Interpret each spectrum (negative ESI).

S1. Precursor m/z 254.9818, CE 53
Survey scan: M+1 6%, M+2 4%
very strong [over 50%]: 87.009 [C3H3O3-]
strong [20 to 50%]: 59.014 [C2H3O2-] 71.014 [C3H3O2-] 115.005 [C4H3O4-] 175.026 [C6H7O6- (SO3 lost)]
medium [5 to 20%]: 87.975
What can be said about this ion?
C6H7O9S-; most likely C6H8O9S as [M-H]-. No structure assigned. Retention time: 4.9 min.
Candidates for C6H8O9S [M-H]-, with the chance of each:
  ascorbic acid 2-sulfate, O=C1OC(C(O)CO)C(O)=C1OS(=O)(=O)O, p=43%
  Ascorbic acid 3-sulfate, O=C1OC(C(O)CO)C(OS(=O)(=O)O)=C1O, p=20%
  other, p=37%

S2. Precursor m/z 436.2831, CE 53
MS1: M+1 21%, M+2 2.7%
very strong [over 50%]: 78.959 [O3P-]
medium [5 to 20%]: 140.013 [C2H7NO4P-] 240.242
Annotation?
C21H43NO6P-; most likely C21H44NO6P as [M-H]-. No structure assigned. Retention time: 7.9 min.

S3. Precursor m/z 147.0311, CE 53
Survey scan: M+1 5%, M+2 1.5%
very strong [over 50%]: 57.034 [C3H5O- (C2H2O4 lost)] 85.030 [C4H5O2- (CH2O3 lost)] 87.009 [C3H3O3- (C2H4O2 lost)] 129.020 [C5H5O4- (H2O lost)] 147.031 [C5H7O5- precursor]
strong [20 to 50%]: 61.988 101.025 [C4H5O3- (CH2O2 lost)] 103.041 [C4H7O3- (CO2 lost)]
medium [5 to 20%]: 83.019 91.976
Which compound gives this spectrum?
Composition C5H7O5-; not identified further. Retention time: 5.3 min.

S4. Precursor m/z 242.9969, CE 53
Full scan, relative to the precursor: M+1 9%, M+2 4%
very strong [over 50%]: 96.961 [HO4S-]
strong [20 to 50%]: 119.052
medium [5 to 20%]: 72.993 [C2HO3-] 79.958 121.067 147.046 [C9H7O2- (O4S lost)] 163.041 [C9H7O3- (SO3 lost)] 165.057
weak [up to 5%]: 106.043
What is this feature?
C9H7O6S-; most likely C9H8O6S as [M-H]-. No structure assigned. Retention time: 2.9 min.
Candidates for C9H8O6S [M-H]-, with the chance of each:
  sulfo (E)-3-(2-hydroxyphenyl)prop-2-enoate, O=C(C=Cc1ccccc1O)OS(=O)(=O)O, p=18%
  3-phenyl-2-sulfooxyprop-2-enoic acid, O=C(O)C(=Cc1ccccc1)OS(=O)(=O)O, p=10%
  sulfo (E)-3-(4-hydroxyphenyl)prop-2-enoate, O=C(C=Cc1ccc(O)cc1)OS(=O)(=O)O (in silico), p=6%
  3-Hydroxycinnamate sulfate, O=C(O)C=Cc1cccc(OS(=O)(=O)O)c1, p=4%
  3-(2-sulfooxyphenyl)prop-2-enoic acid, O=C(O)C=Cc1ccccc1OS(=O)(=O)O, p=3%
  other, p=59%

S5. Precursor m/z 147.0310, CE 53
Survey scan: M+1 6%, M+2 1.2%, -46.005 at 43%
very strong [over 50%]: 85.030 [C4H5O2- (CH2O3 lost)] 87.009 [C3H3O3- (C2H4O2 lost)] 147.031 [C5H7O5- precursor]
strong [20 to 50%]: 57.034 [C3H5O- (C2H2O4 lost)] 59.014 [C2H3O2- (C3H4O3 lost)] 68.059 119.844 129.021 [C5H5O4- (H2O lost)]
Best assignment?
Composition C5H7O5-; not identified further. Retention time: 7.3 min.

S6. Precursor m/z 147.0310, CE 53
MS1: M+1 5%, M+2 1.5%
very strong [over 50%]: 85.030 [C4H5O2- (CH2O3 lost)] 87.009 [C3H3O3- (C2H4O2 lost)] 147.031 [C5H7O5- precursor]
strong [20 to 50%]: 57.034 [C3H5O- (C2H2O4 lost)] 59.014 [C2H3O2- (C3H4O3 lost)] 129.021 [C5H5O4- (H2O lost)]
medium [5 to 20%]: 61.988 70.948 91.976 98.986 103.041 [C4H7O3- (CO2 lost)]
What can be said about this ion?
Composition C5H7O5-; not identified further. Retention time: 6.5 min.

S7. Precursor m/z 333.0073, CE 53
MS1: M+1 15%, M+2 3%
very strong [over 50%]: 253.051 [C15H9O4- (SO3 lost)]
strong [20 to 50%]: 117.036 333.007 [C15H9O7S- precursor]
medium [5 to 20%]: 79.958 91.019 132.023 195.046 [C13H7O2-] 209.061 [C14H9O2-] 223.041
weak [up to 5%]: 169.067 [C12H9O-] 180.060 224.048 253.089
Which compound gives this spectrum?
C15H9O7S-; most likely C15H10O7S as [M-H]-. No structure assigned. Retention time: 7.4 min.

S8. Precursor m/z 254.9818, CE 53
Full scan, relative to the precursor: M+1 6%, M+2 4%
very strong [over 50%]: 87.009 [C3H3O3-] 115.005 175.026 [C6H7O6- (SO3 lost)]
strong [20 to 50%]: 59.014 [C2H3O2-]
medium [5 to 20%]: 71.014 [C3H3O2-] 78.066 107.023
Identity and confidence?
C6H7O9S-; most likely C6H8O9S as [M-H]-. No structure assigned. Retention time: 4.9 min.
Candidates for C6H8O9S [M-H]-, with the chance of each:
  ascorbic acid 2-sulfate, O=C1OC(C(O)CO)C(O)=C1OS(=O)(=O)O, p=43%
  Ascorbic acid 3-sulfate, O=C1OC(C(O)CO)C(OS(=O)(=O)O)=C1O, p=20%
  other, p=37%

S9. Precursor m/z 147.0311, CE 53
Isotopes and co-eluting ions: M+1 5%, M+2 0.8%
very strong [over 50%]: 85.030 [C4H5O2- (CH2O3 lost)] 87.009 [C3H3O3- (C2H4O2 lost)] 147.031 [C5H7O5- precursor]
strong [20 to 50%]: 57.034 [C3H5O- (C2H2O4 lost)]
medium [5 to 20%]: 59.014 [C2H3O2- (C3H4O3 lost)] 61.988 74.025 101.025 [C4H5O3- (CH2O2 lost)] 103.041 [C4H7O3- (CO2 lost)] 129.021
weak [up to 5%]: 75.028
Best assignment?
Composition C5H7O5-; not identified further. Retention time: 3.8 min.

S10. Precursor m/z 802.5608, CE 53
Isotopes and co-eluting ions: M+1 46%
very strong [over 50%]: 78.959 [O3P-] 279.233 [C18H31O2-] 742.541 [C41H77NO8P- (C2H4O2 lost)] 802.561 [C43H81NO10P- precursor]
strong [20 to 50%]: 255.233 [C16H31O2-]
medium [5 to 20%]: 91.972 91.978
weak [up to 5%]: 152.998 168.044 [C4H11NO4P-] 677.838 754.144
What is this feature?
Level 3: PC 16:0_18:2 | C42H80NO8P | [M+HCOO]-. Chain lengths come from the fragments; sn-positions and double-bond positions are open. Retention time: 8.4 min.

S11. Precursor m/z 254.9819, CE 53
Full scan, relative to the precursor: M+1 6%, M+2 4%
very strong [over 50%]: 87.009 [C3H3O3-]
strong [20 to 50%]: 71.014 [C3H3O2-] 115.005 175.025 [C6H7O6- (SO3 lost)] 177.030
medium [5 to 20%]: 95.995
Best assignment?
C6H7O9S-; most likely C6H8O9S as [M-H]-. No structure assigned. Retention time: 5.3 min.
Candidates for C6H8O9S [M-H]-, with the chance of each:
  ascorbic acid 2-sulfate, O=C1OC(C(O)CO)C(O)=C1OS(=O)(=O)O, p=43%
  Ascorbic acid 3-sulfate, O=C1OC(C(O)CO)C(OS(=O)(=O)O)=C1O, p=20%
  other, p=37%

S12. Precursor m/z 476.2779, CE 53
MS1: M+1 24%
very strong [over 50%]: 78.959 [O3P-] 279.232 476.278 [C23H43NO7P- precursor]
medium [5 to 20%]: 91.976
weak [up to 5%]: 85.927 140.013 [C2H7NO4P-] 159.055 344.262
Annotation?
lysophosphatidylethanolamine; LPE 18:2; C23H44NO7P; [M-H]-. The chain is known only by its carbons and double bonds. Retention time: 7.9 min.

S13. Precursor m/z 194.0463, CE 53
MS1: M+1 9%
very strong [over 50%]: 79.958 93.035 [C6H5O-] 100.005 [C3H2NO3- (C3H10OS lost)]
strong [20 to 50%]: 74.025 [C2H4NO2-] 194.049 [C6H12NO4S- precursor]
medium [5 to 20%]: 80.966 [HO3S-] 106.982 150.057
Best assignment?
Composition C6H12NO4S-; not identified further. Retention time: 3.5 min.

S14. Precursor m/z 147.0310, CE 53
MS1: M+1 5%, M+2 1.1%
very strong [over 50%]: 57.034 [C3H5O- (C2H2O4 lost)] 85.030 [C4H5O2- (CH2O3 lost)] 87.009 [C3H3O3- (C2H4O2 lost)] 147.031 [C5H7O5- precursor]
strong [20 to 50%]: 129.021
medium [5 to 20%]: 61.988 93.953 103.041 [C4H7O3- (CO2 lost)] 129.047
Best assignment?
Composition C5H7O5-; not identified further. Retention time: 6.1 min.

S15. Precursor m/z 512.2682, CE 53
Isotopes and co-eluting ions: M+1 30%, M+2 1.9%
very strong [over 50%]: 79.958
medium [5 to 20%]: 80.966 [HO3S-] 106.982 124.009 [C2H6NO3S-]
weak [up to 5%]: 57.032
What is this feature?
C26H42NO7S-; most likely C26H43NO7S as [M-H]-. No structure assigned. Retention time: 5.8 min.
Candidates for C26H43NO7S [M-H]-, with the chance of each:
  CC(C=CC(=O)NCCS(=O)(=O)O)C1CCC2C3C(O)C(O)C4CC(O)CCC4(C)C3CCC12C, p=9%
  CC(CCC(=O)NCCS(=O)(=O)O)C1CCC2C3C(O)C=C4CC(O)CCC4(C)C3CC(O)C12C (in silico), p=4%
  other, p=87%

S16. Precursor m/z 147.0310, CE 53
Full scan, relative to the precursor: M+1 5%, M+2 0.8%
very strong [over 50%]: 57.034 [C3H5O- (C2H2O4 lost)] 85.030 [C4H5O2- (CH2O3 lost)] 87.009 [C3H3O3- (C2H4O2 lost)] 129.021 147.031 [C5H7O5- precursor]
strong [20 to 50%]: 91.975 103.041 [C4H7O3- (CO2 lost)]
medium [5 to 20%]: 59.014 [C2H3O2- (C3H4O3 lost)]
Annotation?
Composition C5H7O5-; not identified further. Retention time: 5.7 min.

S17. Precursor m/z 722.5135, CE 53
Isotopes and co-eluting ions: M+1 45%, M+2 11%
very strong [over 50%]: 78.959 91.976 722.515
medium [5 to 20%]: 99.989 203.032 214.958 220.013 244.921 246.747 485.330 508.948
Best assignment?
No annotation. Retention time: 6.7 min.

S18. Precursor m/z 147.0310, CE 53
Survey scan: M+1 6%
very strong [over 50%]: 57.034 [C3H5O- (C2H2O4 lost)] 85.030 [C4H5O2- (CH2O3 lost)] 87.010 [C3H3O3- (C2H4O2 lost)] 129.021 [C5H5O4- (H2O lost)] 147.031 [C5H7O5- precursor]
strong [20 to 50%]: 61.988 91.975 101.026 [C4H5O3- (CH2O2 lost)] 103.041 [C4H7O3- (CO2 lost)]
medium [5 to 20%]: 81.033
What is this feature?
Composition C5H7O5-; not identified further. Retention time: 4.9 min.

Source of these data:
Organism: Rattus norvegicus
Acquired on: Thermo Q Exactive Orbitrap
Study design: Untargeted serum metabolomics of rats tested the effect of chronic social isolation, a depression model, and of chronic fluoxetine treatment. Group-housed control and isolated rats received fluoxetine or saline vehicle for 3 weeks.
Run details: dose: 15 mg/kg/day; treatment: fluoxetine; time: 3 weeks treatment; health: control (group housed); material: serum
Study: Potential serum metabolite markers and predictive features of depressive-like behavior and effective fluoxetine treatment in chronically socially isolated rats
